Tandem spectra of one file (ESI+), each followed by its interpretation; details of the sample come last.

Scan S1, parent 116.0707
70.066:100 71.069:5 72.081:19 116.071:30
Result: Ion formula C5H10NO2+; adduct and structure open. May be an in-source fragment. RT 16 s.
Assigned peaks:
- 70.066 C4H8N+ (loss of CH2O2)
- 72.081 C4H10N+ (loss of CO2)
- 116.071 C5H10NO2+ precursor

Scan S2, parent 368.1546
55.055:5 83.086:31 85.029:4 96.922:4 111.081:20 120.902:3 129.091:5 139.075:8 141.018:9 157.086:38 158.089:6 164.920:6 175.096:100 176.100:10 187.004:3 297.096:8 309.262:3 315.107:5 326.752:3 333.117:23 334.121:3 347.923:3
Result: Likely formula C14H22O10 ([M+NH4]+, ion C14H26NO10+). RT 130 s.
Assigned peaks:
- 55.055 C4H7+
- 83.086 C6H11+
- 111.081 C7H11O+
- 129.091 C7H13O2+
- 139.075 C8H11O2+
- 141.018 C6H5O4+
- 157.086 C8H13O3+
- 175.096 C8H15O4+
- 297.096 C14H17O7+ (loss of H9NO3)
- 315.107 C14H19O8+ (loss of 2 H2O + NH3)
- 333.117 C14H21O9+ (loss of H2O + NH3)
Possible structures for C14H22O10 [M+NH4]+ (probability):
- O=C(O)CCCCCCC(=O)OC1OC(C(=O)O)C(O)C(O)C1O (in silico), p=0.16
- none of these, p=0.84

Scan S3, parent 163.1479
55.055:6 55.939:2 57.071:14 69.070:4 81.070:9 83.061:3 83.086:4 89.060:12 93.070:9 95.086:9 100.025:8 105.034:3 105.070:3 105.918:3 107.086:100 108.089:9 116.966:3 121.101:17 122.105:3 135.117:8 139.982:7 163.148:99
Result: Ion formula C12H19+; adduct and structure open. RT 183 s.
Assigned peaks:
- 55.055 C4H7+
- 57.071 C4H9+
- 81.070 C6H9+ (loss of C6H10)
- 83.086 C6H11+ (loss of C6H8)
- 93.070 C7H9+ (loss of C5H10)
- 95.086 C7H11+ (loss of C5H8)
- 107.086 C8H11+ (loss of C4H8)
- 121.101 C9H13+ (loss of C3H6)
- 135.117 C10H15+ (loss of C2H4)
- 163.148 C12H19+ precursor

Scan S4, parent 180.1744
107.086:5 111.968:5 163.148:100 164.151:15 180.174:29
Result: Ion formula C12H22N+; adduct and structure open. RT 183 s.
Assigned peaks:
- 107.086 C8H11+ (loss of C4H11N)
- 163.148 C12H19+ (loss of NH3)
- 180.174 C12H22N+ precursor

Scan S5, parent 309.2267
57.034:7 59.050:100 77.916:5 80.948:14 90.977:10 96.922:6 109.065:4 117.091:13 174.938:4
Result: Likely formula C15H32O6 ([M+H]+, ion C15H33O6+). Class: Organooxygen compounds. RT 185 s.
Assigned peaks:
- 57.034 C3H5O+
- 59.050 C3H7O+
- 109.065 C7H9O+
- 117.091 C6H13O2+
Possible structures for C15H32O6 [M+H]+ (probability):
- PPG (5), CC(O)COC(C)COC(C)COC(C)COC(C)CO, p=0.28
- CC(O)COCC(C)OC(C)COCC(C)OC(C)CO, p=0.08
- CC(O)COC(C)COCC(C)OCC(C)OCC(C)O, p=0.04
- OCCCOCCCOCCCOCCCOCCCO, p=0.03
- none of these, p=0.57

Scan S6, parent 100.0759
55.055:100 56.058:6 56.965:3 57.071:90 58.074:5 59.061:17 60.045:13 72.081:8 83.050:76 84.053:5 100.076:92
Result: Ion formula C5H10NO+; adduct and structure open. RT 189 s.
Assigned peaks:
- 55.055 C4H7+ (loss of CH3NO)
- 57.071 C4H9+ (loss of HNCO)
- 60.045 C2H6NO+ (loss of C3H4)
- 72.081 C4H10N+ (loss of CO)
- 83.050 C5H7O+ (loss of NH3)
- 100.076 C5H10NO+ precursor

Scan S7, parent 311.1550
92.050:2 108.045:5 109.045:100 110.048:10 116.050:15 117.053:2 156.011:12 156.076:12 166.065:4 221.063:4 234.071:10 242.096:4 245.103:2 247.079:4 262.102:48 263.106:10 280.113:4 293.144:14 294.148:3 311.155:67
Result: Formula C19H19FN2O, ion [M+H]+. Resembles N-desmethyl-citalopram (CNCCCC1(c2ccc(F)cc2)OCc2cc(C#N)ccc21) but not peak for peak; possibly an isomer. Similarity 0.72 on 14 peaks. RT 207 s.
Assigned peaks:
- 109.045 C7H6F+
- 166.065 C12H8N+
- 234.071 C16H9FN+ (loss of C3H11NO)
- 262.102 C18H13FN+ (loss of CH7NO)
- 293.144 C19H18FN2+ (loss of H2O)
- 311.155 C19H20FN2O+ precursor

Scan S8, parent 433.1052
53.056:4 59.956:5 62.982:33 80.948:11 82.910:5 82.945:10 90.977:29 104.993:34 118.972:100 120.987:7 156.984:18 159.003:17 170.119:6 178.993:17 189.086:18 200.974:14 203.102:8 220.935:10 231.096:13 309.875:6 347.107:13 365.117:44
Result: Not annotated. RT 211 s.

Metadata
Sample origin: Homo sapiens
MS platform: Q Exactive
Run details: material: blood plasma
Study: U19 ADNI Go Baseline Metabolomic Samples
